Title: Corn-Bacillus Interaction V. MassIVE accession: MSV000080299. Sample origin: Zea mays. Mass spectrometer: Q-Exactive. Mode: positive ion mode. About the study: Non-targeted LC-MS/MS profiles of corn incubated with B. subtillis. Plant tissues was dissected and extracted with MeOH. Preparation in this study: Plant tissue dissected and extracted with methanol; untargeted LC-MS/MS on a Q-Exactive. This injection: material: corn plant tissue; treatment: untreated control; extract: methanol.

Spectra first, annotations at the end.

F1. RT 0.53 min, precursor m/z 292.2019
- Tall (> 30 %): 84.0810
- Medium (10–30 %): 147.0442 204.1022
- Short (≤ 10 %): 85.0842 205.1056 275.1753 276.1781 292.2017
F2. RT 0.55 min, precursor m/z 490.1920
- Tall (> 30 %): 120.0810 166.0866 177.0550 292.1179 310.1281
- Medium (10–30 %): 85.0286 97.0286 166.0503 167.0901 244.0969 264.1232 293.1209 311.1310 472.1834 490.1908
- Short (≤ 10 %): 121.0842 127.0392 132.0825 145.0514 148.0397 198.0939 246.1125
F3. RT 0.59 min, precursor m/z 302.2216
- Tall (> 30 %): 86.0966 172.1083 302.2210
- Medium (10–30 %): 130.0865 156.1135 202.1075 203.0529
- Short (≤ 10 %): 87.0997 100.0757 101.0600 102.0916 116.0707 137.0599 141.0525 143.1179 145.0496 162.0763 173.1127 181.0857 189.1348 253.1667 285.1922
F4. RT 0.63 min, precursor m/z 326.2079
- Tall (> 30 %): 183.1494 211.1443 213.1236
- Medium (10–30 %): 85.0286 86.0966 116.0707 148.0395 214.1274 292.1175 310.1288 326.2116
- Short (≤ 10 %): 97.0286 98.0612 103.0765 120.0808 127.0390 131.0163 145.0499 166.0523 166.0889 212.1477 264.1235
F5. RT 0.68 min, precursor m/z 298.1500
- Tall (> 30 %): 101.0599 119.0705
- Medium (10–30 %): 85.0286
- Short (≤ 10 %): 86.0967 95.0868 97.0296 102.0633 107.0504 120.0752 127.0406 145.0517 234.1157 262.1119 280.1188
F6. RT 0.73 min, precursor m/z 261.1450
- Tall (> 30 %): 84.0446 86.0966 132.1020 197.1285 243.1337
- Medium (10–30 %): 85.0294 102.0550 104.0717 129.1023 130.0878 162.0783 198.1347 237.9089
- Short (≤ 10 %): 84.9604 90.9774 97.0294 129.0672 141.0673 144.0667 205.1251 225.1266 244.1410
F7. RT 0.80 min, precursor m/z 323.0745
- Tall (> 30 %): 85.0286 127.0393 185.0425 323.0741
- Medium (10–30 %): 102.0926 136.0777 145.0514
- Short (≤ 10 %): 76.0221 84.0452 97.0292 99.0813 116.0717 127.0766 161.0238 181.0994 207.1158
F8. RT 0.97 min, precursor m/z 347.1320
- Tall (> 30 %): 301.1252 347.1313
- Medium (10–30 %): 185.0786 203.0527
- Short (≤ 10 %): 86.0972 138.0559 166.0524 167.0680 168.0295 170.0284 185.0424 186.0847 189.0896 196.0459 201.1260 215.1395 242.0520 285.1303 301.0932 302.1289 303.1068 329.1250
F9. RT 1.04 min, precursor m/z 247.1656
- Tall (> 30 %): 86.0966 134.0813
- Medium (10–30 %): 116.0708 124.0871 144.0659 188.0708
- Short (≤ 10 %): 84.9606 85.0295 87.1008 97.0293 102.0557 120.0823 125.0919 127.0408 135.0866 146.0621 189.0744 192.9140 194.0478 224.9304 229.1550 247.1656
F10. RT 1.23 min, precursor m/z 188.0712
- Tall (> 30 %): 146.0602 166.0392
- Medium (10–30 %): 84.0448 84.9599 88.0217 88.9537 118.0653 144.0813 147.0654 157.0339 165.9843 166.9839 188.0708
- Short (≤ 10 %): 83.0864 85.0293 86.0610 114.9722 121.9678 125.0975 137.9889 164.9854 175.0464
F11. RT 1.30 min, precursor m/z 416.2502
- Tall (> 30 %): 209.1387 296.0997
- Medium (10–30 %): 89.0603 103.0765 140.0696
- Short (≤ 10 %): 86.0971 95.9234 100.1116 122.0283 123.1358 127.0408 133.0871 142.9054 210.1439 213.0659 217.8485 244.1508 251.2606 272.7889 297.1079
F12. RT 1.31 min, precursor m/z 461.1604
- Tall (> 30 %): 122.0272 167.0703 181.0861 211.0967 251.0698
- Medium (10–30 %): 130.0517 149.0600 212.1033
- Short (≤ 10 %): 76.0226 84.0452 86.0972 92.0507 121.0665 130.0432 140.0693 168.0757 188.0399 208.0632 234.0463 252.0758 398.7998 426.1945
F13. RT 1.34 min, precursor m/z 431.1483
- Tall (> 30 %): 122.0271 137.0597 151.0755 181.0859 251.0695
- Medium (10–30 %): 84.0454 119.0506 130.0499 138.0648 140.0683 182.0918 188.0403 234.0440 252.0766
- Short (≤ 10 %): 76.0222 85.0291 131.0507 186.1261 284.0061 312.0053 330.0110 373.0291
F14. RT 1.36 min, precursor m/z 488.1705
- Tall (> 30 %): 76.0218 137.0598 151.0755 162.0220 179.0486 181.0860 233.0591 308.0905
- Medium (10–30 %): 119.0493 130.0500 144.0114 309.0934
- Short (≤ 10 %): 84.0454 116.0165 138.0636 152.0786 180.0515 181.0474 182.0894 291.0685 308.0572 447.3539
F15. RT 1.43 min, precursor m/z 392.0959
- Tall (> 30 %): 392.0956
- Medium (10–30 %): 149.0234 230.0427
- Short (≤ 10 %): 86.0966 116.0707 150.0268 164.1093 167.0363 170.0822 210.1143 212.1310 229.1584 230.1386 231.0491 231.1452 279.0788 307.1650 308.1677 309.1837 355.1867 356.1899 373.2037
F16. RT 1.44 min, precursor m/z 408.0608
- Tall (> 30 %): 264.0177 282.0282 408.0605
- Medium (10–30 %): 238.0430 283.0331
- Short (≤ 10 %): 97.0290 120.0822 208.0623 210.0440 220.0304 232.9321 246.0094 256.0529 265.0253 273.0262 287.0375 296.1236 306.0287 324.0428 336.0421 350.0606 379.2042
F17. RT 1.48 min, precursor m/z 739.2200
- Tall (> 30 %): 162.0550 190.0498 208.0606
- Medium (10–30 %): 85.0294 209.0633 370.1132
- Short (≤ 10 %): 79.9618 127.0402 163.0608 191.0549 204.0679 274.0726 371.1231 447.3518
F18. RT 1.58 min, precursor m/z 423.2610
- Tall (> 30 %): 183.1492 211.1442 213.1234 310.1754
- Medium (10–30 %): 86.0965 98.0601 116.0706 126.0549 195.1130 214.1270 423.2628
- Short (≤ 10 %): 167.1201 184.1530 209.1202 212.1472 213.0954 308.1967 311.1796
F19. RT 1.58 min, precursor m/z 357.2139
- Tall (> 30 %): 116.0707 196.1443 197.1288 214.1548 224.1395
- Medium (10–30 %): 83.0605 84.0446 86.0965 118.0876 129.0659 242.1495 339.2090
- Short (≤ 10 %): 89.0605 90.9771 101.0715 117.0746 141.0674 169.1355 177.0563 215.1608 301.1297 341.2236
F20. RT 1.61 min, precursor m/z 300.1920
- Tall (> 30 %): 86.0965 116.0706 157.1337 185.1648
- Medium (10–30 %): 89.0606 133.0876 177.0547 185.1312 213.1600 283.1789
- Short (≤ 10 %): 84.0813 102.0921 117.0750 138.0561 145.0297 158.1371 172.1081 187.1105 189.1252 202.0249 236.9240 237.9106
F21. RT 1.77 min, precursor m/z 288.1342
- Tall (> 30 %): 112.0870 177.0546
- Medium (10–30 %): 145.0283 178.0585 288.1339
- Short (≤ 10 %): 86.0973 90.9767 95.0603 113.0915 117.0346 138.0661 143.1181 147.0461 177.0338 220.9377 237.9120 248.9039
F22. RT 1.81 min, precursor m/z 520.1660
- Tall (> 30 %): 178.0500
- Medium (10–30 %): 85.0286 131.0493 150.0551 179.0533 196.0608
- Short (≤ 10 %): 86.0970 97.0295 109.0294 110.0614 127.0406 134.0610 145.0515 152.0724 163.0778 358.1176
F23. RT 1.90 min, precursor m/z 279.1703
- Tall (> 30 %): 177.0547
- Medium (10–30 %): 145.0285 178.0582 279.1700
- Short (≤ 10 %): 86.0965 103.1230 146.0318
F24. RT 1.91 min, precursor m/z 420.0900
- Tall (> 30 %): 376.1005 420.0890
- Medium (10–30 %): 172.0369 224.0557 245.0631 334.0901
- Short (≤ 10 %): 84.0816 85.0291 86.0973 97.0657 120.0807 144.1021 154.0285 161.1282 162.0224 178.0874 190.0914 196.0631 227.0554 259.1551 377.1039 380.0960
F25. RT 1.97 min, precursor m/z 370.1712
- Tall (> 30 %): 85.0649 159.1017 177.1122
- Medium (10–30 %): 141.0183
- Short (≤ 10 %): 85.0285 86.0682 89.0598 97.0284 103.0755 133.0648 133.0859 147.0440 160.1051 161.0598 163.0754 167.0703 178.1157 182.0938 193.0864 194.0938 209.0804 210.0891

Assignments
F1 (292.2019): Likely formula C16H25N3O2 ([M+H]+, ion C16H26N3O2+).
Fragment ions: 84.0810 C5H10N+; 147.0442 C9H7O2+; 204.1022 C12H14NO2+ loss of C4H12N2; 275.1753 C16H23N2O2+ loss of NH3; 292.2017 precursor
F2 (490.1920): Likely formula C21H31NO12 ([M+H]+, ion C21H32NO12+).
Ranked candidates for C21H31NO12 [M+H]+: O=C(O)C(Cc1ccccc1)NCC1(O)OCC(O)C(OC2OC(CO)C(O)C(O)C2O)C1O 0.15; not listed 0.85
Fragment ions: 85.0286 C4H5O2+; 97.0286 C5H5O2+; 120.0810 C8H10N+; 127.0392 C6H7O3+; 148.0397 C8H6NO2+; 166.0503 C8H8NO3+; 166.0866 C9H12NO2+; 177.0550 C10H9O3+; 244.0969 C14H14NO3+; 246.1125 C14H16NO3+; 264.1232 C14H18NO4+; 292.1179 C15H18NO5+; 310.1281 C15H20NO6+; 472.1834 C21H30NO11+ loss of H2O; 490.1908 precursor
F3 (302.2216): Likely formula C13H27N5O3 ([M+H]+, ion C13H28N5O3+). Class: Carboxylic acids and derivatives.
Fragment ions: 86.0966 C5H12N+; 100.0757 C5H10NO+; 101.0600 C5H9O2+; 102.0916 C5H12NO+; 116.0707 C5H10NO2+; 130.0865 C6H12NO2+; 137.0599 C8H9O2+; 141.0525 C5H7N3O2+•; 143.1179 C7H15N2O+; 156.1135 C7H14N3O+; 172.1083 C7H14N3O2+; 189.1348 C7H17N4O2+; 253.1667 C12H21N4O2+ loss of CH7NO; 285.1922 C13H25N4O3+ loss of NH3; 302.2210 precursor
F4 (326.2079): Likely formula C16H27N3O4 ([M+H]+, ion C16H28N3O4+). Class: Polypeptides.
Ranked candidates for C16H27N3O4 [M+H]+: Ile-Pro-Pro, CCC(C)C(N)C(=O)N1CCCC1C(=O)N1CCCC1C(=O)O 0.24; Leu-Pro-Pro, CC(C)CC(N)C(=O)N1CCCC1C(=O)N1CCCC1C(=O)O 0.21; not listed 0.55
Fragment ions: 85.0286 C4H5O2+; 86.0966 C5H12N+; 97.0286 C5H5O2+; 116.0707 C5H10NO2+; 120.0808 C8H10N+; 127.0390 C6H7O3+; 145.0499 C6H9O4+; 148.0395 C8H6NO2+; 183.1494 C10H19N2O+; 211.1443 C11H19N2O2+; 213.1236 C10H17N2O3+; 326.2116 precursor
F5 (298.1500): Composition C11H24NO8+; not identified further.
Fragment ions: 85.0286 C4H5O2+; 101.0599 C5H9O2+; 119.0705 C5H11O3+
F6 (261.1450): Likely formula C11H20N2O5 ([M+H]+, ion C11H21N2O5+). Class: Carboxylic acids and derivatives.
Ranked candidates for C11H20N2O5 [M+H]+: Glu-Leu, CC(C)CC(NC(=O)C(N)CCC(=O)O)C(=O)O 0.50; glutamylisoleucine, CCC(C)C(NC(=O)C(N)CCC(=O)O)C(=O)O 0.04; not listed 0.46
Fragment ions: 84.0446 C4H6NO+; 85.0294 C4H5O2+; 86.0966 C5H12N+; 97.0294 C5H5O2+; 102.0550 C4H8NO2+; 104.0717 C4H10NO2+; 129.1023 C6H13N2O+; 132.1020 C6H14NO2+; 144.0667 C6H10NO3+; 162.0783 C9H10N2O+•; 197.1285 C10H17N2O2+ loss of CH2O2 + H2O; 243.1337 C11H19N2O4+ loss of H2O
F7 (323.0745): Likely formula C13H16O8 ([M+Na]+, ion C13H16NaO8+). Class: Organooxygen compounds.
Fragment ions: 85.0286 C4H5O2+; 97.0292 C5H5O2+; 99.0813 C6H11O+; 127.0393 C6H7O3+; 161.0238 C9H5O3+; 185.0425 C6H10NaO5+; 323.0741 precursor
F8 (347.1320): Likely formula C13H24O9 ([M+Na]+, ion C13H24NaO9+).
Fragment ions: 167.0680 C7H12NaO3+; 185.0424 C6H10NaO5+; 185.0786 C7H14NaO4+; 203.0527 C6H12NaO6+; 285.1303 C12H22NaO6+ loss of CH2O3; 301.1252 C12H22NaO7+ loss of CH2O2; 347.1313 precursor
F9 (247.1656): Likely formula C11H22N2O4 ([M+H]+, ion C11H23N2O4+). Class: Carboxylic acids and derivatives.
Ranked candidates for C11H22N2O4 [M+H]+: CCC(C)C(N)C(=O)NC(C(=O)OC)C(C)O (in silico) 0.10; not listed 0.90
Fragment ions: 86.0966 C5H12N+; 116.0708 C5H10NO2+; 134.0813 C5H12NO3+; 144.0659 C6H10NO3+; 229.1550 C11H21N2O3+ loss of H2O; 247.1656 precursor
F10 (188.0712): Composition C11H10NO2+; not identified further.
Fragment ions: 84.0448 C4H6NO+; 85.0293 C4H5O2+; 118.0653 C8H8N+ loss of C3H2O2; 144.0813 C10H10N+ loss of CO2; 146.0602 C9H8NO+ loss of C2H2O; 188.0708 precursor
F11 (416.2502): Not annotated.
F12 (461.1604): Composition C19H29N2O9S+; not identified further. Class: Carboxylic acids and derivatives.
Fragment ions: 84.0452 C4H6NO+; 122.0272 C3H8NO2S+; 130.0517 C8H6N2+•; 149.0600 C9H9O2+; 167.0703 C9H11O3+; 181.0861 C10H13O3+; 211.0967 C11H15O4+; 212.1033 C11H16O4+•
F13 (431.1483): Likely formula C18H26N2O8S ([M+H]+, ion C18H27N2O8S+).
Ranked candidates for C18H26N2O8S [M+H]+: COc1cc(C(CCO)SCC(NC(=O)CCC(N)C(=O)O)C(=O)O)ccc1O (in silico) 0.11; not listed 0.89
Fragment ions: 84.0454 C4H6NO+; 122.0271 C3H8NO2S+; 130.0499 C5H8NO3+; 137.0597 C8H9O2+; 151.0755 C9H11O2+; 181.0859 C10H13O3+; 188.0403 C3H10NO8+; 234.0440 C8H12NO5S+
F14 (488.1705): Likely formula C20H29N3O9S ([M+H]+, ion C20H30N3O9S+). Class: Carboxylic acids and derivatives.
Ranked candidates for C20H29N3O9S [M+H]+: COc1cc(C(CCO)SCC(NC(=O)CCC(N)C(=O)O)C(=O)NCC(=O)O)ccc1O (in silico) 0.18; COc1cc(CC(CO)SCC(NC(=O)CCC(N)C(=O)O)C(=O)NCC(=O)O)ccc1O 0.06; not listed 0.76
Fragment ions: 76.0218 C2H6NS+; 84.0454 C4H6NO+; 116.0165 C4H6NOS+; 119.0493 C8H7O+; 130.0500 C5H8NO3+; 137.0598 C8H9O2+; 144.0114 C5H6NO2S+; 151.0755 C9H11O2+; 162.0220 C5H8NO3S+; 181.0860 C10H13O3+; 291.0685 C15H15O4S+
F15 (392.0959): Likely formula C16H19NO9 ([M+Na]+, ion C16H19NNaO9+). Another ion of the same compound would help confirm this.
Fragment ions: 86.0966 C5H12N+; 116.0707 C5H10NO2+; 149.0234 C8H5O3+; 230.0427 C10H9NNaO4+; 392.0956 precursor
F16 (408.0608): Unassigned.
F17 (739.2200): Composition C32H39N2O18+; not identified further. Class: Indoles and derivatives.
Fragment ions: 85.0294 C4H5O2+; 162.0550 C9H8NO2+; 190.0498 C10H8NO3+; 208.0606 C10H10NO4+; 370.1132 C16H20NO9+; 371.1231 C19H19N2O6+
F18 (423.2610): Likely formula C21H34N4O5 ([M+H]+, ion C21H35N4O5+). Class: Polypeptides.
Ranked candidates for C21H34N4O5 [M+H]+: CC(C)CC(N)C(=O)N1CCCC1C(=O)N1CCCC1C(=O)N1CCCC1C(=O)O (in silico) 0.12; CCC(C)C(N)C(=O)N1CCCC1C(=O)N1CCCC1C(=O)N1CCCC1C(=O)O (in silico) 0.09; not listed 0.79
Fragment ions: 86.0965 C5H12N+; 98.0601 C5H8NO+; 116.0706 C5H10NO2+; 126.0549 C6H8NO2+; 183.1492 C10H19N2O+; 195.1130 C10H15N2O2+; 211.1442 C11H19N2O2+; 213.1234 C10H17N2O3+; 308.1967 C16H26N3O3+; 310.1754 C15H24N3O4+; 423.2628 precursor
F19 (357.2139): Likely formula C16H28N4O5 ([M+H]+, ion C16H29N4O5+). Class: Carboxylic acids and derivatives.
Ranked candidates for C16H28N4O5 [M+H]+: Gln-Leu-Pro, CC(C)CC(NC(=O)C(N)CCC(N)=O)C(=O)N1CCCC1C(=O)O 0.46; Gln-Ile-Pro, CCC(C)C(NC(=O)C(N)CCC(N)=O)C(=O)N1CCCC1C(=O)O 0.12; not listed 0.42
Fragment ions: 83.0605 C4H7N2+; 84.0446 C4H6NO+; 86.0965 C5H12N+; 101.0715 C4H9N2O+; 116.0707 C5H10NO2+; 129.0659 C5H9N2O2+; 196.1443 C10H18N3O+; 197.1288 C10H17N2O2+; 214.1548 C10H20N3O2+; 224.1395 C11H18N3O2+; 242.1495 C11H20N3O3+
F20 (300.1920): Likely formula C14H25N3O4 ([M+H]+, ion C14H26N3O4+). Class: Carboxylic acids and derivatives.
Ranked candidates for C14H25N3O4 [M+H]+: Ala-Ile-Pro, CCC(C)C(NC(=O)C(C)N)C(=O)N1CCCC1C(=O)O 0.07; Leu-Ala-Pro, CC(C)CC(N)C(=O)NC(C)C(=O)N1CCCC1C(=O)O 0.07; Ala-Leu-Pro, CC(C)CC(NC(=O)C(C)N)C(=O)N1CCCC1C(=O)O 0.03; Ile-Ala-Pro, CCC(C)C(N)C(=O)NC(C)C(=O)N1CCCC1C(=O)O 0.03; not listed 0.80
Fragment ions: 86.0965 C5H12N+; 116.0706 C5H10NO2+; 157.1337 C8H17N2O+; 185.1648 C10H21N2O+; 213.1600 C11H21N2O2+ loss of C3H5NO2
F21 (288.1342): Composition C15H18N3O3+; not identified further.
Fragment ions: 86.0973 C5H12N+; 95.0603 C5H7N2+; 112.0870 C5H10N3+; 138.0661 C6H8N3O+; 145.0283 C9H5O2+; 177.0546 C10H9O3+; 288.1339 precursor
F22 (520.1660): Likely formula C21H29NO14 ([M+H]+, ion C21H30NO14+).
Fragment ions: 85.0286 C4H5O2+; 97.0295 C5H5O2+; 131.0493 C9H7O+; 150.0551 C8H8NO2+; 178.0500 C9H8NO3+; 196.0608 C9H10NO4+
F23 (279.1703): Composition C15H23N2O3+; not identified further.
Fragment ions: 145.0285 C9H5O2+; 177.0547 C10H9O3+; 279.1700 precursor
F24 (420.0900): Likely formula C17H19NO10 ([M+Na]+, ion C17H19NNaO10+).
Ranked candidates for C17H19NO10 [M+Na]+: O=C(O)CC(=O)OCC1OC(OC2C(O)=Nc3ccccc32)C(O)C(O)C1O (in silico) 0.11; O=C(O)CC(=O)OCC1OC(Oc2cc3cc[nH]c3cc2O)C(O)C(O)C1O 0.11; not listed 0.78
Fragment ions: 84.0816 C5H10N+; 85.0291 C4H5O2+; 86.0973 C5H12N+; 97.0657 C6H9O+; 120.0807 C8H10N+; 144.1021 C7H14NO2+; 172.0369 C8H7NNaO2+; 178.0874 C10H12NO2+; 224.0557 C10H10NO5+; 227.0554 C10H11O6+; 245.0631 C8H14NaO7+; 334.0901 C14H17NNaO7+ loss of C3H2O3; 376.1005 C16H19NNaO8+ loss of CO2; 420.0890 precursor
F25 (370.1712): Likely formula C14H24O10 ([M+NH4]+, ion C14H28NO10+).
Fragment ions: 85.0285 C4H5O2+; 85.0649 C5H9O+; 89.0598 C4H9O2+; 141.0183 C6H5O4+; 147.0440 C9H7O2+; 159.1017 C8H15O3+; 161.0598 C10H9O2+; 163.0754 C10H11O2+; 167.0703 C9H11O3+; 177.1122 C8H17O4+
